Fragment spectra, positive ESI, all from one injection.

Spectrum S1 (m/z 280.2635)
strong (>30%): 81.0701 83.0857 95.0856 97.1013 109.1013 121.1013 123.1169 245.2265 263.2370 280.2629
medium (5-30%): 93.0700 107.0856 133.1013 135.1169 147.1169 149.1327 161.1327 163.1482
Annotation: Ion formula C18H34NO+; adduct and structure open. It comes off at 10.9 min.

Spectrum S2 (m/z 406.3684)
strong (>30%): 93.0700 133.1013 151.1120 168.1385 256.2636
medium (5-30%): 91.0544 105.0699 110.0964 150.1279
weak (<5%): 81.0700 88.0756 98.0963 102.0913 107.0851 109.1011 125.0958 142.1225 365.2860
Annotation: Ion formula C26H48NO2+; adduct and structure open. It comes off at 11.7 min.

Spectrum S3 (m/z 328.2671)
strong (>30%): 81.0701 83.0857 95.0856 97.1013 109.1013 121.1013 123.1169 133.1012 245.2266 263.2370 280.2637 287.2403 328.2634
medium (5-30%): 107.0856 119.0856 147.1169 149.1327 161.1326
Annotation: Ion formula C19H38NOS+; adduct and structure open. This ion alone may not settle the call. It comes off at 11.0 min.

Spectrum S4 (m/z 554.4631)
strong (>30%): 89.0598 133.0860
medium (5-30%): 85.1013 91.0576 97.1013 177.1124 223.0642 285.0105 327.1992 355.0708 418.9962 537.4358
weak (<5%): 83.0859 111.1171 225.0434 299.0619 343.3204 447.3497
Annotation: Fragment formulas: 537.4358 C29H61O8+, 111.1171 C8H15+, 97.1013 C7H13+, 85.1013 C6H13+, 83.0859 C6H11+. Likely formula C29H60O8 ([M+NH4]+, ion C29H64NO8+). It comes off at 11.6 min.
Ranked candidates for C29H60O8 [M+NH4]+: CCCCCCCCCCCCCCCOCCOCCOCCOCCOCCOCCOCCO 0.48; something else 0.52

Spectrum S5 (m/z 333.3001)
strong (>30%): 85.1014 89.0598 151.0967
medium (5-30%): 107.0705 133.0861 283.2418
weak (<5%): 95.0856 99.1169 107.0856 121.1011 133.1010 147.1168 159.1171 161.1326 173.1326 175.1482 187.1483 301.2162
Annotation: Assigned ions: 151.0967 C6H15O4+, 107.0705 C4H11O3+, 85.1014 C6H13+. Ion formula C19H41O4+; adduct and structure open. It comes off at 10.9 min.

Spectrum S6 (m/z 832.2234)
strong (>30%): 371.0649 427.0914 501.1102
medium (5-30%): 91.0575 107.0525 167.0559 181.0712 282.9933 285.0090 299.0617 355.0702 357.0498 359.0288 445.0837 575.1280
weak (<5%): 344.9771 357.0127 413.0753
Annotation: No confident match or formula. It comes off at 11.7 min.

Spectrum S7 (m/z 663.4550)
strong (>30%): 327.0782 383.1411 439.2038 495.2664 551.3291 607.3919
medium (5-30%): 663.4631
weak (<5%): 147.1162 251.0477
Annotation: [M+H]+, C42H63O4P, c1(C(C)(C)C)cc(C(C)(C)C)ccc1OP(=O)(Oc1ccc(C(C)(C)C)cc1C(C)(C)C)Oc1ccc(C(C)(C)C)cc1C(C)(C)C, Tris(2,4-di-tert-butylphenyl)phosphate [level 2] No standard was run, so an isomer is possible. It comes off at 11.0 min.

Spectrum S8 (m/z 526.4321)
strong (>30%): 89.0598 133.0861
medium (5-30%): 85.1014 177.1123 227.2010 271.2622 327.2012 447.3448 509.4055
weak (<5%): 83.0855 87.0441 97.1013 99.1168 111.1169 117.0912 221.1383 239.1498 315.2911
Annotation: Peaks explained: 227.2010 C14H27O2+, 85.1014 C6H13+. Likely formula C27H56O8 ([M+NH4]+, ion C27H60NO8+). Likely class: Organooxygen compounds. It comes off at 11.1 min.
Ranked candidates for C27H56O8 [M+NH4]+: CCCCCCCCCCCCCOCCOCCOCCOCCOCCOCCOCCO 0.45; CC(C)CCCCCCCCCCOCCOCCOCCOCCOCCOCCOCCO 0.06; something else 0.49

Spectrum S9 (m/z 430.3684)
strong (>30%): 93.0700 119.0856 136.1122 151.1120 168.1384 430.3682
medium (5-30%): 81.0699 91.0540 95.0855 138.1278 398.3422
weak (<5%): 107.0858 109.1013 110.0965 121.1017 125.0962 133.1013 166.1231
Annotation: Fragments: 168.1384 C10H18NO+, 151.1120 C10H15O+, 136.1122 C9H14N+, 119.0856 C9H11+, 93.0700 C7H9+, 91.0540 C7H7+. Ion formula C28H48NO2+; adduct and structure open. It comes off at 11.7 min.

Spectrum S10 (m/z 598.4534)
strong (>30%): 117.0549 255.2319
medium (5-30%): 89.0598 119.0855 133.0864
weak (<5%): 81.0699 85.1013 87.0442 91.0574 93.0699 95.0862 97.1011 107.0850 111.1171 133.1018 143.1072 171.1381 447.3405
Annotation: Likely formula C30H60O10 ([M+NH4]+, ion C30H64NO10+). It comes off at 11.0 min.
Ranked candidates for C30H60O10 [M+NH4]+: CCCCCCCCCCCCCC(=O)OCCOCCOCCOCCOCCOCCOCCOCCO 0.27; something else 0.73

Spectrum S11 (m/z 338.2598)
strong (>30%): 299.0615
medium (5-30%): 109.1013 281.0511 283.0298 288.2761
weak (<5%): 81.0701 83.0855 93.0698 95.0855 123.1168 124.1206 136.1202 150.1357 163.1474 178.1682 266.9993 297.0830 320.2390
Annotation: No confident match or formula. It comes off at 11.2 min.

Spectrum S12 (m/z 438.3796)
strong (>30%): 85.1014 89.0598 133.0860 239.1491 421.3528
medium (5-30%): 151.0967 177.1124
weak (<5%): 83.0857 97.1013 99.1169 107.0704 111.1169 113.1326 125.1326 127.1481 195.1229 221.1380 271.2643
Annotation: Likely formula C23H48O6 ([M+NH4]+, ion C23H52NO6+). Likely class: Organooxygen compounds. It comes off at 10.8 min.
Ranked candidates for C23H48O6 [M+NH4]+: 2-[2-[2-[2-(2-tridecoxyethoxy)ethoxy]ethoxy]ethoxy]ethanol, CCCCCCCCCCCCCOCCOCCOCCOCCOCCO 0.30; something else 0.70

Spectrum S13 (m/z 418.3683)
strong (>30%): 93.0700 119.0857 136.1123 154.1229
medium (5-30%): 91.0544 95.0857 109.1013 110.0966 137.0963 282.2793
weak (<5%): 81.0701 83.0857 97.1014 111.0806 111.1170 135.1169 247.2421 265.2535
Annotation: Ion formula probably C27H48NO2+. It comes off at 12.2 min.

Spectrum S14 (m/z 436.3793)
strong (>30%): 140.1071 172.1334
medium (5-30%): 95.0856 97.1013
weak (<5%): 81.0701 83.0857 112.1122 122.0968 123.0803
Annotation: Likely formula C27H49NO3 ([M+H]+, ion C27H50NO3+). It comes off at 11.8 min.

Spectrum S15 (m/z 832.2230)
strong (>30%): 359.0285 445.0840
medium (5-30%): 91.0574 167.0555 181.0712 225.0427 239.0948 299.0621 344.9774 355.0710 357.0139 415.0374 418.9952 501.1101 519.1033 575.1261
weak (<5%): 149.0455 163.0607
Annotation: Unassigned. It comes off at 11.9 min.

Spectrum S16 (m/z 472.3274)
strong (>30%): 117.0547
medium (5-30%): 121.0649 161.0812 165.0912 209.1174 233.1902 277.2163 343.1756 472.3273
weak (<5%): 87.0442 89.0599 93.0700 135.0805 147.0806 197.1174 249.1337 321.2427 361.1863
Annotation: Likely formula C25H42O7 ([M+NH4]+, ion C25H46NO7+). It comes off at 10.7 min.
Ranked candidates for C25H42O7 [M+NH4]+: COC(=O)COCCOCCOCCOCCOc1ccc(C(C)(C)CC(C)(C)C)cc1 (in silico) 0.21; CCCCCCCCc1ccc(OCCOCCOCCOCCOCC(=O)OC)cc1 0.04; something else 0.75

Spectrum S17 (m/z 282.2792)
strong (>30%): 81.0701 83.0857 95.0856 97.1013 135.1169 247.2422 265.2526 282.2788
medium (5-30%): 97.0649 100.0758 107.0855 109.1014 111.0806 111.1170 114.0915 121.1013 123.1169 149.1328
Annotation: Ion formula C18H36NO+; adduct and structure open. It comes off at 11.7 min.

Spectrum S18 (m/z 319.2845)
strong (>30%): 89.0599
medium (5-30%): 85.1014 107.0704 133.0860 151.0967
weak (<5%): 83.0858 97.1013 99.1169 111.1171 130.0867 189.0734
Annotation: Level 2: Triethylene Glycol Monododecyl Ether | C18H38O4 | [M+H]+ | CCCCCCCCCCCCOCCOCCOCCO Chain, branch and double-bond positions are not determined. It comes off at 10.9 min.

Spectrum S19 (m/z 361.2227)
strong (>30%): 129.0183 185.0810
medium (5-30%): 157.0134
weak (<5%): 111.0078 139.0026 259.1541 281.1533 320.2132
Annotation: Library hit: Tributyl citrate; C18H32O7; [M+H]+; CCCCOC(=O)CC(O)(CC(=O)OCCCC)C(=O)OCCCC. It comes off at 10.8 min.

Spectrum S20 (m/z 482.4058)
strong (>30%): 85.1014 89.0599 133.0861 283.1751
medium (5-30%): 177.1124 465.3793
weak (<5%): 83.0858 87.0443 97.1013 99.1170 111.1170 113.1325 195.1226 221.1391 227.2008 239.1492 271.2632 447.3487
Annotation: Likely formula C25H52O7 ([M+NH4]+, ion C25H56NO7+). It comes off at 10.8 min.
Ranked candidates for C25H52O7 [M+NH4]+: CCCCCCCCCCCCCOCCOCCOCCOCCOCCOCCO 0.30; CC(C)CCCCCCCCCCOCCOCCOCCOCCOCCOCCO 0.09; something else 0.61

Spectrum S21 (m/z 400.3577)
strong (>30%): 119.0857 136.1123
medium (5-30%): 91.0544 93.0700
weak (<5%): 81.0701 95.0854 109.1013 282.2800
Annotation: Fragments: 136.1123 C9H14N+, 119.0857 C9H11+. Ion formula C27H46NO+; adduct and structure open. It comes off at 12.2 min.

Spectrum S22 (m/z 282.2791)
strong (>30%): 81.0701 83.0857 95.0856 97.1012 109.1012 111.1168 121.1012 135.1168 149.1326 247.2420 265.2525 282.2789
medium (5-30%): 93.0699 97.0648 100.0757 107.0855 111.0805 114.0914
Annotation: Ion formula C18H36NO+; adduct and structure open. It comes off at 11.2 min.

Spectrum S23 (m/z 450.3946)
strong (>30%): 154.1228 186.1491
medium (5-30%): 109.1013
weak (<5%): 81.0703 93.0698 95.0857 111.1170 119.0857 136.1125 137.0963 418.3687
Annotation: Peaks explained: 186.1491 C10H20NO2+, 154.1228 C9H16NO+, 109.1013 C8H13+. Ion formula C28H52NO3+; adduct and structure open. It comes off at 12.0 min.

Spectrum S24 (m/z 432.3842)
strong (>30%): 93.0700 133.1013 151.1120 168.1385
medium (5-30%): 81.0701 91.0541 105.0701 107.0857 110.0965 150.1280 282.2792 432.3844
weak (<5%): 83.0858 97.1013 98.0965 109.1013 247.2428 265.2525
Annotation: Assigned ions: 151.1120 C10H15O+, 133.1013 C10H13+, 93.0700 C7H9+. Likely formula C28H49NO2 ([M+H]+, ion C28H50NO2+). It comes off at 11.8 min.

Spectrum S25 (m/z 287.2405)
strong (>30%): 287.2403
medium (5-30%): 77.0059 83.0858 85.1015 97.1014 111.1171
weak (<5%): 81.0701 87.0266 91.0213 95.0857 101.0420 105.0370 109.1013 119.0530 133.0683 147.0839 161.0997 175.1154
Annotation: Likely formula C17H34OS ([M+H]+, ion C17H35OS+). It comes off at 11.0 min.

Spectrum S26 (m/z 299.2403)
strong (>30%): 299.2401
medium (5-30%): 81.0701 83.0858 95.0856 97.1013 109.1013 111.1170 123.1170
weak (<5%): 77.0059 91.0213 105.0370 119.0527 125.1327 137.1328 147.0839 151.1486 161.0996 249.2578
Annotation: Likely formula C18H34OS ([M+H]+, ion C18H35OS+). It comes off at 11.0 min.

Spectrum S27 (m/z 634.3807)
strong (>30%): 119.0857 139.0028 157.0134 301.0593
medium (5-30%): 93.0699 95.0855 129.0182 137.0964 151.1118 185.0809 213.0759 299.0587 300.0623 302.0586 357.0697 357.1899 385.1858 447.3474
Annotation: Ion formula C31H56NO12+; adduct and structure open. Likely class: Carboxylic acids and derivatives. It comes off at 10.9 min.

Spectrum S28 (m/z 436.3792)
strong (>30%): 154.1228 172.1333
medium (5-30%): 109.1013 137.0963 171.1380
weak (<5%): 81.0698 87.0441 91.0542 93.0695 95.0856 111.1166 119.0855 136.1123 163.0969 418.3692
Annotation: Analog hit: FA 18:1 amide of gamma-aminobutyric acid | [M+H]+ | delta +68.0626 | +C5H8. Ion C27H50NO3+, neutral C27H49NO3. Treat the relationship as a lead only. It comes off at 11.4 min.

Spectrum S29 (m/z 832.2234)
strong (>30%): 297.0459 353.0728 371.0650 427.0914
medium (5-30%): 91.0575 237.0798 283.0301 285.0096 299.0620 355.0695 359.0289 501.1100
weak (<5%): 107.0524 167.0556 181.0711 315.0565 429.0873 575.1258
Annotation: Unknown. It comes off at 11.4 min.

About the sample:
Organism listed for the study: Coral reef
Setting: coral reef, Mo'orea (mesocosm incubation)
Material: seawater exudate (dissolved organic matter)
Project: IIN - Coral Reef Metabolites Moorea
Tags: GNPS, iin, coral reef, Moorea
MassIVE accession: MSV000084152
